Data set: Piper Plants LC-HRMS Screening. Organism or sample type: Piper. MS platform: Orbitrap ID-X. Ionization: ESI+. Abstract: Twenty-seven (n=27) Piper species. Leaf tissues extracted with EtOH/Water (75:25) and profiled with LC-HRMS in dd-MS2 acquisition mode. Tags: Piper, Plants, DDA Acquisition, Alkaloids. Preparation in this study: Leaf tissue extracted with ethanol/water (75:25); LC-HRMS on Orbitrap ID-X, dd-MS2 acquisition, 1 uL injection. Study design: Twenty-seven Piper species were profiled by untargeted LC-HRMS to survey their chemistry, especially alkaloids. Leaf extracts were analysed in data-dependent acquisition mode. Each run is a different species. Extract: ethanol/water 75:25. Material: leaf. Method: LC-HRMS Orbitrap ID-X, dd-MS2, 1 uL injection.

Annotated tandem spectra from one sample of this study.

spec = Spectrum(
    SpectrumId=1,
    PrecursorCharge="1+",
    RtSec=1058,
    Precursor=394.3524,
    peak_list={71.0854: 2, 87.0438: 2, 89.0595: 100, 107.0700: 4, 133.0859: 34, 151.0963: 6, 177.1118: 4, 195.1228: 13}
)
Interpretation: C21H48NO5+; most likely C21H44O5 as [M+NH4]+. No structure assigned. Class: Organooxygen compounds.
Possible structures for C21H44O5 [M+NH4]+ (probability): 2-[2-[2-(2-tridecoxyethoxy)ethoxy]ethoxy]ethanol, CCCCCCCCCCCCCOCCOCCOCCOCCO: 13% | 2-[2-[2-(2-tridecan-7-yloxyethoxy)ethoxy]ethoxy]ethanol, CCCCCCC(CCCCCC)OCCOCCOCCOCCO: 6% | CCCCCCCCCCCC(C)OCCOCCOCCOCCO (in silico): 4% | something else: 77%
Assigned peaks: 195.1228: C8H19O5+ loss of C13H29N | 151.0963: C6H15O4+

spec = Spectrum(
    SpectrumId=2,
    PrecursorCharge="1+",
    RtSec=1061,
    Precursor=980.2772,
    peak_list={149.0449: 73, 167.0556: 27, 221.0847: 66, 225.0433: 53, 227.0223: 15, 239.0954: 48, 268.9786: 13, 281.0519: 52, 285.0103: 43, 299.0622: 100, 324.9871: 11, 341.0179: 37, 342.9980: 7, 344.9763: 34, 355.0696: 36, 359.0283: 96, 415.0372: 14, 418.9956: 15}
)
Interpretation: No annotation.

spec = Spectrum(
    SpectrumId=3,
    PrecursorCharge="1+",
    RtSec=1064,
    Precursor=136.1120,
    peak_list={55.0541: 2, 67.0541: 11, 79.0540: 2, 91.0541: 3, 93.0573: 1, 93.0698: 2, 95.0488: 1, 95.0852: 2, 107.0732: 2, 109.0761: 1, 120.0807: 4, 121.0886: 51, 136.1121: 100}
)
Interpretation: Ion formula C9H14N+; adduct and structure open.
Assigned peaks: 136.1121: C9H14N+ precursor | 121.0886: C8H11N+• | 120.0807: C8H10N+ loss of CH4 | 93.0698: C7H9+ loss of C2H5N | 91.0541: C7H7+ loss of C2H7N | 67.0541: C5H7+ loss of C4H7N

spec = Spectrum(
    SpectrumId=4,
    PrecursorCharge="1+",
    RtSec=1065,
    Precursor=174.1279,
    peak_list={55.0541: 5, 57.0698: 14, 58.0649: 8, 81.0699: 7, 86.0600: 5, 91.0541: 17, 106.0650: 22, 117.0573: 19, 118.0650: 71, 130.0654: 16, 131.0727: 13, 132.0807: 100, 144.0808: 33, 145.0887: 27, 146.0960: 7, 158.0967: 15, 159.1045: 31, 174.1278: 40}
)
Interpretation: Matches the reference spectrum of 2,2,4-Trimethyl-1,2-dihydroquinoline. Formula C12H15N, ion [M+H]+, structure CC1=CC(C)(C)Nc2ccccc21.
Assigned peaks: 174.1278: C12H16N+ precursor | 159.1045: C11H13N+• | 158.0967: C11H12N+ loss of CH4 | 146.0960: C10H12N+ loss of C2H4 | 145.0887: C10H11N+• | 144.0808: C10H10N+ loss of C2H6 | 132.0807: C9H10N+ loss of C3H6 | 131.0727: C9H9N+• | 130.0654: C9H8N+ loss of C3H8 | 118.0650: C8H8N+ loss of C4H8 | 117.0573: C8H7N+• | 106.0650: C7H8N+ loss of C5H8 | 91.0541: C7H7+ loss of C5H9N | 57.0698: C4H9+ loss of C8H7N

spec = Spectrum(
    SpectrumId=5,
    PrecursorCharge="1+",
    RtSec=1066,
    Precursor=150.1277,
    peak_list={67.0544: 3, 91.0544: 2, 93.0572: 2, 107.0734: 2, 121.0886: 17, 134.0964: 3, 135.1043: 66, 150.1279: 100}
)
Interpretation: Ion formula C10H16N+; adduct and structure open.
Assigned peaks: 150.1279: C10H16N+ precursor | 135.1043: C9H13N+• | 134.0964: C9H12N+ loss of CH4 | 121.0886: C8H11N+• | 67.0544: C5H7+ loss of C5H9N

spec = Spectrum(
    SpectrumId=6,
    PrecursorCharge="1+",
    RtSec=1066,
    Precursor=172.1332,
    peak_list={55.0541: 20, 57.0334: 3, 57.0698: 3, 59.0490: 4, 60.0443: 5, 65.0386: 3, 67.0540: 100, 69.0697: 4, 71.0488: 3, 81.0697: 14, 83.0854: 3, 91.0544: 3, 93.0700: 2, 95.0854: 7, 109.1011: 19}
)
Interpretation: Ion formula C9H18NO2+; adduct and structure open.
Assigned peaks: 109.1011: C8H13+ loss of CH5NO2 | 95.0854: C7H11+ loss of C2H7NO2 | 81.0697: C6H9+ loss of C3H9NO2 | 67.0540: C5H7+ loss of C4H11NO2 | 60.0443: C2H6NO+ loss of C7H12O | 59.0490: C3H7O+ loss of C6H11NO | 55.0541: C4H7+ loss of C5H11NO2

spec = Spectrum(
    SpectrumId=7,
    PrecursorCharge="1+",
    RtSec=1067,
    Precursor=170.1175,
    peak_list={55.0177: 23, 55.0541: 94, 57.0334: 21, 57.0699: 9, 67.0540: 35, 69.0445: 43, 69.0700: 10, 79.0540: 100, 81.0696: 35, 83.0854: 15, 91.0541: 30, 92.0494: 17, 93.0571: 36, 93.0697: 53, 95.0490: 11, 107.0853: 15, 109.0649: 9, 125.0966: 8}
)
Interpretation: Ion formula C9H16NO2+; adduct and structure open.
Assigned peaks: 125.0966: C8H13O+ loss of CH3NO | 109.0649: C7H9O+ loss of C2H7NO | 107.0853: C8H11+ loss of CH5NO2 | 95.0490: C6H7O+ loss of C3H9NO | 93.0697: C7H9+ loss of C2H7NO2 | 93.0571: C6H7N+• | 92.0494: C6H6N+ loss of C3H10O2 | 91.0541: C7H7+ loss of C2H9NO2 | 83.0854: C6H11+ loss of C3H5NO2 | 81.0696: C6H9+ loss of C3H7NO2 | 79.0540: C6H7+ loss of C3H9NO2 | 69.0700: C5H9+ loss of C4H7NO2 | 67.0540: C5H7+ loss of C4H9NO2 | 57.0699: C4H9+ loss of C5H7NO2 | 57.0334: C3H5O+ loss of C6H11NO | 55.0541: C4H7+ loss of C5H9NO2 | 55.0177: C3H3O+ loss of C6H13NO

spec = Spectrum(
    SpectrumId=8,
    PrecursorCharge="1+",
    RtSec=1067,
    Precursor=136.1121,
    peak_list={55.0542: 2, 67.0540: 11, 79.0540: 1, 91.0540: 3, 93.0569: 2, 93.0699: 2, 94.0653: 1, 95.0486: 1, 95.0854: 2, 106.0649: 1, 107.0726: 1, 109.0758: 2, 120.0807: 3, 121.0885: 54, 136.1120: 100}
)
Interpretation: Ion formula C9H14N+; adduct and structure open.
Assigned peaks: 136.1120: C9H14N+ precursor | 121.0885: C8H11N+• | 120.0807: C8H10N+ loss of CH4 | 93.0699: C7H9+ loss of C2H5N | 91.0540: C7H7+ loss of C2H7N | 67.0540: C5H7+ loss of C4H7N | 55.0542: C4H7+ loss of C5H7N

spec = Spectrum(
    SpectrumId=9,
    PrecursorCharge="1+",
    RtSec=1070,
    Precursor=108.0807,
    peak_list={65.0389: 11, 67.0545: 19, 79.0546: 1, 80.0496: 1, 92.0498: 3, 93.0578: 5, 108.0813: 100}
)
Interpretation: Ion formula C7H10N+; adduct and structure open.
Assigned peaks: 108.0813: C7H10N+ precursor | 93.0578: C6H7N+• | 92.0498: C6H6N+ loss of CH4 | 80.0496: C5H6N+ loss of C2H4 | 79.0546: C6H7+ loss of CH3N | 67.0545: C5H7+ loss of C2H3N | 65.0389: C5H5+ loss of C2H5N

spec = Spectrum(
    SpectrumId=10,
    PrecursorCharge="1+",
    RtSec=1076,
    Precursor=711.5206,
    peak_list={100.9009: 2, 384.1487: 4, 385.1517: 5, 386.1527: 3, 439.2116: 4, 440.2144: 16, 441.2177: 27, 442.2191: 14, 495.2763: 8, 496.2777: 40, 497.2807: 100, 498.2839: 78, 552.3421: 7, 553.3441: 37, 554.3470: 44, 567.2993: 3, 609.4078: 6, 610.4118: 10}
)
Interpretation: Unassigned.

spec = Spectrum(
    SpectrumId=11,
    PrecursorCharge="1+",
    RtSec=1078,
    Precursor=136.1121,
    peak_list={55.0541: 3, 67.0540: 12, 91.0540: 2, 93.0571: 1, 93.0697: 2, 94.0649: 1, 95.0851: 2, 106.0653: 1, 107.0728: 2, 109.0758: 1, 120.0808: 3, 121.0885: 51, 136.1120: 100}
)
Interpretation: Ion formula C9H14N+; adduct and structure open.
Assigned peaks: 136.1120: C9H14N+ precursor | 121.0885: C8H11N+• | 120.0808: C8H10N+ loss of CH4 | 93.0697: C7H9+ loss of C2H5N | 91.0540: C7H7+ loss of C2H7N | 67.0540: C5H7+ loss of C4H7N | 55.0541: C4H7+ loss of C5H7N

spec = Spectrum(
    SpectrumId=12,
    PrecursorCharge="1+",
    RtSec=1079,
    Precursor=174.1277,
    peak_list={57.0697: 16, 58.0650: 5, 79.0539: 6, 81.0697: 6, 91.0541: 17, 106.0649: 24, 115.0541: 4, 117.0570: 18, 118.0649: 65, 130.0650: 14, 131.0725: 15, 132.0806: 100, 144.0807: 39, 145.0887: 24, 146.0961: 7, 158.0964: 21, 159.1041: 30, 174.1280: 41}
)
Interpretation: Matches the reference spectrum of 2,2,4-Trimethyl-1,2-dihydroquinoline. Formula C12H15N, ion [M+H]+, structure CC1=CC(C)(C)Nc2ccccc21.
Assigned peaks: 174.1280: C12H16N+ precursor | 159.1041: C11H13N+• | 158.0964: C11H12N+ loss of CH4 | 146.0961: C10H12N+ loss of C2H4 | 145.0887: C10H11N+• | 144.0807: C10H10N+ loss of C2H6 | 132.0806: C9H10N+ loss of C3H6 | 131.0725: C9H9N+• | 130.0650: C9H8N+ loss of C3H8 | 118.0649: C8H8N+ loss of C4H8 | 117.0570: C8H7N+• | 115.0541: C9H7+ loss of C3H9N | 106.0649: C7H8N+ loss of C5H8 | 91.0541: C7H7+ loss of C5H9N | 79.0539: C6H7+ loss of C6H9N | 57.0697: C4H9+ loss of C8H7N

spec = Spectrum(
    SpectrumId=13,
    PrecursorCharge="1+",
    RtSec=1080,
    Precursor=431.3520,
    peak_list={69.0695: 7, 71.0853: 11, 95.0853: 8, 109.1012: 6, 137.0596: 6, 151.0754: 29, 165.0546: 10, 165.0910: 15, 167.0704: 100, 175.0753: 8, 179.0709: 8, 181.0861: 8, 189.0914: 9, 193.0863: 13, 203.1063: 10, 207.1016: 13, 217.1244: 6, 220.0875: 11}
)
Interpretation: Ion formula C28H47O3+; adduct and structure open.
Assigned peaks: 207.1016: C12H15O3+ | 203.1063: C13H15O2+ | 193.0863: C11H13O3+ | 189.0914: C12H13O2+ | 181.0861: C10H13O3+ | 179.0709: C10H11O3+ | 175.0753: C11H11O2+ | 167.0704: C9H11O3+ | 165.0910: C10H13O2+ | 165.0546: C9H9O3+ | 151.0754: C9H11O2+ | 137.0596: C8H9O2+ | 109.1012: C8H13+ | 95.0853: C7H11+ | 71.0853: C5H11+ | 69.0695: C5H9+

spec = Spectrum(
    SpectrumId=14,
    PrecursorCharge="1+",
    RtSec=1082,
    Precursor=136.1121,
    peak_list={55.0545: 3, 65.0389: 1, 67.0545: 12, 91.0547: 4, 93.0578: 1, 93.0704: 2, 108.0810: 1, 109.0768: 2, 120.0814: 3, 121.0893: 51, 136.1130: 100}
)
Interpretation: Ion formula C9H14N+; adduct and structure open.
Assigned peaks: 136.1130: C9H14N+ precursor | 121.0893: C8H11N+• | 120.0814: C8H10N+ loss of CH4 | 93.0704: C7H9+ loss of C2H5N | 91.0547: C7H7+ loss of C2H7N | 67.0545: C5H7+ loss of C4H7N | 55.0545: C4H7+ loss of C5H7N

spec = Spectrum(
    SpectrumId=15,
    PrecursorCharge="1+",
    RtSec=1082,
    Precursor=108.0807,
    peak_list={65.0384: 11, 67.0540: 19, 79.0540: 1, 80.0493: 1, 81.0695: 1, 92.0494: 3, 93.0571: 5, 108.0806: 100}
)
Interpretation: Ion formula C7H10N+; adduct and structure open.
Assigned peaks: 108.0806: C7H10N+ precursor | 93.0571: C6H7N+• | 92.0494: C6H6N+ loss of CH4 | 80.0493: C5H6N+ loss of C2H4 | 79.0540: C6H7+ loss of CH3N | 67.0540: C5H7+ loss of C2H3N | 65.0384: C5H5+ loss of C2H5N

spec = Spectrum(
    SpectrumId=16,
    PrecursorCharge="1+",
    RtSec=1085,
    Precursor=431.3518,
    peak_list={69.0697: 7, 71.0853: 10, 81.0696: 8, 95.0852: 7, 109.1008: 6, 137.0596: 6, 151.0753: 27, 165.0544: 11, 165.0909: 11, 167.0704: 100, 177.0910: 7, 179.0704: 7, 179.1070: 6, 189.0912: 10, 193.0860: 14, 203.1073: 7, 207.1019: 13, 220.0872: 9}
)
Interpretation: Ion formula C28H47O3+; adduct and structure open.
Assigned peaks: 207.1019: C12H15O3+ | 203.1073: C13H15O2+ | 193.0860: C11H13O3+ | 189.0912: C12H13O2+ | 179.1070: C11H15O2+ | 179.0704: C10H11O3+ | 177.0910: C11H13O2+ | 167.0704: C9H11O3+ | 165.0909: C10H13O2+ | 165.0544: C9H9O3+ | 151.0753: C9H11O2+ | 137.0596: C8H9O2+ | 109.1008: C8H13+ | 95.0852: C7H11+ | 81.0696: C6H9+ | 71.0853: C5H11+ | 69.0697: C5H9+

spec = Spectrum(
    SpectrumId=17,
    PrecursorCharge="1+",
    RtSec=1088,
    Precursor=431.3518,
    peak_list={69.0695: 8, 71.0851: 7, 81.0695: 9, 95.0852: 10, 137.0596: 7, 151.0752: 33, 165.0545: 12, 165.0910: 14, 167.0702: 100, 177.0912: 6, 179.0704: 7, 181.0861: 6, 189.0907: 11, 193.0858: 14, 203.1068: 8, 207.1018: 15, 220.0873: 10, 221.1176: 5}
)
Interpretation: Ion formula C28H47O3+; adduct and structure open.
Assigned peaks: 221.1176: C13H17O3+ | 207.1018: C12H15O3+ | 203.1068: C13H15O2+ | 193.0858: C11H13O3+ | 189.0907: C12H13O2+ | 181.0861: C10H13O3+ | 179.0704: C10H11O3+ | 177.0912: C11H13O2+ | 167.0702: C9H11O3+ | 165.0910: C10H13O2+ | 165.0545: C9H9O3+ | 151.0752: C9H11O2+ | 137.0596: C8H9O2+ | 95.0852: C7H11+ | 81.0695: C6H9+ | 71.0851: C5H11+ | 69.0695: C5H9+

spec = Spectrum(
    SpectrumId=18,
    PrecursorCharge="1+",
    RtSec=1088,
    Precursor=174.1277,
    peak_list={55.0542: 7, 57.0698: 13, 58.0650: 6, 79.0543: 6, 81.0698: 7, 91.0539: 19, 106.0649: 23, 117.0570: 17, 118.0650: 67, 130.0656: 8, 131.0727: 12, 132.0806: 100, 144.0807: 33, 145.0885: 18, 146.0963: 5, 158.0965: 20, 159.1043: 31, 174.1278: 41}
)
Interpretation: [M+H]+, C12H15N, CC1=CC(C)(C)Nc2ccccc21, 2,2,4-Trimethyl-1,2-dihydroquinoline [level 2].
Assigned peaks: 174.1278: C12H16N+ precursor | 159.1043: C11H13N+• | 158.0965: C11H12N+ loss of CH4 | 146.0963: C10H12N+ loss of C2H4 | 145.0885: C10H11N+• | 144.0807: C10H10N+ loss of C2H6 | 132.0806: C9H10N+ loss of C3H6 | 131.0727: C9H9N+• | 130.0656: C9H8N+ loss of C3H8 | 118.0650: C8H8N+ loss of C4H8 | 117.0570: C8H7N+• | 106.0649: C7H8N+ loss of C5H8 | 91.0539: C7H7+ loss of C5H9N | 79.0543: C6H7+ loss of C6H9N | 57.0698: C4H9+ loss of C8H7N

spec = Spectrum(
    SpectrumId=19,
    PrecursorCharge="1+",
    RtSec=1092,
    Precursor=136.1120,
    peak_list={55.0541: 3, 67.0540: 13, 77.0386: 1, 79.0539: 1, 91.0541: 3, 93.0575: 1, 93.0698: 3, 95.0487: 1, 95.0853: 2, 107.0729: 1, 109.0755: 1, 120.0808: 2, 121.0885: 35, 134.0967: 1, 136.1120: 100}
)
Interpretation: Ion formula C9H14N+; adduct and structure open.
Assigned peaks: 136.1120: C9H14N+ precursor | 121.0885: C8H11N+• | 120.0808: C8H10N+ loss of CH4 | 95.0853: C7H11+ loss of C2H3N | 93.0698: C7H9+ loss of C2H5N | 91.0541: C7H7+ loss of C2H7N | 67.0540: C5H7+ loss of C4H7N | 55.0541: C4H7+ loss of C5H7N

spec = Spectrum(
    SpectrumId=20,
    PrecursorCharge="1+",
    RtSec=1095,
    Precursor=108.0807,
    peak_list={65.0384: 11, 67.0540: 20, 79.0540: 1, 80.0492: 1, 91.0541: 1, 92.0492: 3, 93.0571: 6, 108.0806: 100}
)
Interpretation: Ion formula C7H10N+; adduct and structure open.
Assigned peaks: 108.0806: C7H10N+ precursor | 93.0571: C6H7N+• | 92.0492: C6H6N+ loss of CH4 | 80.0492: C5H6N+ loss of C2H4 | 79.0540: C6H7+ loss of CH3N | 67.0540: C5H7+ loss of C2H3N | 65.0384: C5H5+ loss of C2H5N

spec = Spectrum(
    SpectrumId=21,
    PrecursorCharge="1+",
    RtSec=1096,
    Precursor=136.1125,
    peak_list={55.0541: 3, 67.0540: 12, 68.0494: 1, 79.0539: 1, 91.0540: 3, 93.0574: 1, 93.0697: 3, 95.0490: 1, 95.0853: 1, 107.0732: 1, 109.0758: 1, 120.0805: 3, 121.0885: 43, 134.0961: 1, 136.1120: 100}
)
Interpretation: Ion formula C9H14N+; adduct and structure open.
Assigned peaks: 136.1120: C9H14N+ precursor | 121.0885: C8H11N+• | 120.0805: C8H10N+ loss of CH4 | 93.0697: C7H9+ loss of C2H5N | 91.0540: C7H7+ loss of C2H7N | 67.0540: C5H7+ loss of C4H7N | 55.0541: C4H7+ loss of C5H7N

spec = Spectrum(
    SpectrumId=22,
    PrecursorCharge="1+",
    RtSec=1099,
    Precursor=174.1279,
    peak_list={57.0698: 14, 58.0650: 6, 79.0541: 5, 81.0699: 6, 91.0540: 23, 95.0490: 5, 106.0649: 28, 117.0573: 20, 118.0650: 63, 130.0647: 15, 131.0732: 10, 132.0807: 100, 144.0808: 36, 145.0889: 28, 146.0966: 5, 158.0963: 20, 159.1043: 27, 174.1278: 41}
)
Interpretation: C12H15N, seen as [M+H]+. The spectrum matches 2,2,4-Trimethyl-1,2-dihydroquinoline, CC1=CC(C)(C)Nc2ccccc21 (MSI level 2).
Assigned peaks: 174.1278: C12H16N+ precursor | 159.1043: C11H13N+• | 158.0963: C11H12N+ loss of CH4 | 146.0966: C10H12N+ loss of C2H4 | 145.0889: C10H11N+• | 144.0808: C10H10N+ loss of C2H6 | 132.0807: C9H10N+ loss of C3H6 | 130.0647: C9H8N+ loss of C3H8 | 118.0650: C8H8N+ loss of C4H8 | 117.0573: C8H7N+• | 106.0649: C7H8N+ loss of C5H8 | 91.0540: C7H7+ loss of C5H9N | 79.0541: C6H7+ loss of C6H9N | 57.0698: C4H9+ loss of C8H7N

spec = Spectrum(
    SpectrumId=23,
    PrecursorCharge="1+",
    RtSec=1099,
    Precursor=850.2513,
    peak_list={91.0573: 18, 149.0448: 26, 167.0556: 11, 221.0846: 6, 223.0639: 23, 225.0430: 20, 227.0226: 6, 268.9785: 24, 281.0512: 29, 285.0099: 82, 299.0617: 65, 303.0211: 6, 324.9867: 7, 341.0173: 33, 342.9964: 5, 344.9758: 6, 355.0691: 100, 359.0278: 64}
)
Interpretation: Unknown.

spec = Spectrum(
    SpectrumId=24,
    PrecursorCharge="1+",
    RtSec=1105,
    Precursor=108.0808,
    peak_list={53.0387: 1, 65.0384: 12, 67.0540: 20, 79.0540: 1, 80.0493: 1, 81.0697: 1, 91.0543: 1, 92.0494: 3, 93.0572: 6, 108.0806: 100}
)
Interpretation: Ion formula C7H10N+; adduct and structure open. Class: Pyridines and derivatives.
Assigned peaks: 108.0806: C7H10N+ precursor | 93.0572: C6H7N+• | 92.0494: C6H6N+ loss of CH4 | 80.0493: C5H6N+ loss of C2H4 | 79.0540: C6H7+ loss of CH3N | 67.0540: C5H7+ loss of C2H3N | 65.0384: C5H5+ loss of C2H5N

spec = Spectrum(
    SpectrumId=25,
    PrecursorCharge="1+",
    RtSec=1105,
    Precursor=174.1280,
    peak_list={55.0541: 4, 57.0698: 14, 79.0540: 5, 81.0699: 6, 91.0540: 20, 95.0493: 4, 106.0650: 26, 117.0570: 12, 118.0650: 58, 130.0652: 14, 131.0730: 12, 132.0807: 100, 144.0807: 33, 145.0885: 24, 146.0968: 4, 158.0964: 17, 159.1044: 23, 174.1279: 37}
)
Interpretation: [M+H]+ of 2,2,4-Trimethyl-1,2-dihydroquinoline (C12H15N); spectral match. CC1=CC(C)(C)Nc2ccccc21.
Assigned peaks: 174.1279: C12H16N+ precursor | 159.1044: C11H13N+• | 158.0964: C11H12N+ loss of CH4 | 146.0968: C10H12N+ loss of C2H4 | 145.0885: C10H11N+• | 144.0807: C10H10N+ loss of C2H6 | 132.0807: C9H10N+ loss of C3H6 | 131.0730: C9H9N+• | 130.0652: C9H8N+ loss of C3H8 | 118.0650: C8H8N+ loss of C4H8 | 117.0570: C8H7N+• | 106.0650: C7H8N+ loss of C5H8 | 91.0540: C7H7+ loss of C5H9N | 79.0540: C6H7+ loss of C6H9N | 57.0698: C4H9+ loss of C8H7N
